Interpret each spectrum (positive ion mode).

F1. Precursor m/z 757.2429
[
757.2427/1.00 (precursor)
230.0788/0.17
392.1315/0.15
568.1640/0.13
550.1534/0.09
374.1204/0.06
739.2324/0.06 (C34H38F3N2O13+ (H2O lost))
460.1212/0.03
388.1016/0.02
390.1155/0.02
532.1448/0.02
190.0862/0.01 (C11H12NO2+)
147.0437/0.01 (C9H7O2+)
486.1383/0.01
406.1135/0.01
488.1540/0.01
358.1276/0.01
360.1053/0.01
]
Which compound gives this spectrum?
Best formula C34H39F3N2O14 as [M+H]+; not identified further. Retention time: 254 s.

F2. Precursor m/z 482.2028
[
259.0966/1.00 (C15H15O4+)
215.0705/0.59 (C13H11O3+)
320.1492/0.44 (C17H22NO5+ (C6H10O5 lost))
217.0861/0.26 (C13H13O3+)
213.0911/0.25 (C14H13O2+)
241.0860/0.25 (C15H13O3+)
203.0704/0.20 (C12H11O3+)
215.1054/0.19
161.0597/0.13 (C10H9O2+)
231.1015/0.12 (C14H15O3+)
62.0608/0.12 (C2H8NO+)
302.1390/0.11 (C17H20NO4+ (C6H12O6 lost))
97.0653/0.10 (C6H9O+)
189.0910/0.09 (C12H13O2+)
163.0392/0.08 (C9H7O3+)
482.2032/0.04 (precursor)
147.0437/0.04
175.0759/0.04
]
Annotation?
Ion formula C23H32NO10+; adduct and structure open. (p = 0.91). Retention time: 263 s.

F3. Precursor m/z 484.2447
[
484.2442/1.00 (precursor)
234.1125/0.40 (C13H16NO3+)
220.0968/0.31 (C12H14NO3+)
177.0546/0.23 (C10H9O3+)
322.2125/0.22 (C17H28N3O3+ (C9H6O3 lost))
308.1969/0.20 (C16H26N3O3+ (C10H8O3 lost))
163.0389/0.07 (C9H7O3+)
147.0440/0.05 (C9H7O2+)
305.1862/0.04 (C17H25N2O3+ (C9H9NO3 lost))
248.1284/0.04 (C14H18NO3+)
467.2166/0.03 (C26H31N2O6+ (NH3 lost))
291.1709/0.03 (C16H23N2O3+ (C10H11NO3 lost))
208.0971/0.03 (C11H14NO3+)
207.0657/0.03 (C11H11O4+)
72.0814/0.02 (C4H10N+)
466.2325/0.02 (C26H32N3O5+ (H2O lost))
172.1445/0.02 (C8H18N3O+)
145.0284/0.02
]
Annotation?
Ion formula C26H34N3O6+; adduct and structure open. (p = 1.00). Retention time: 252 s.

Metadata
Source: Pachystachys lutea
Mass spectrometer: Orbitrap Fusion
Run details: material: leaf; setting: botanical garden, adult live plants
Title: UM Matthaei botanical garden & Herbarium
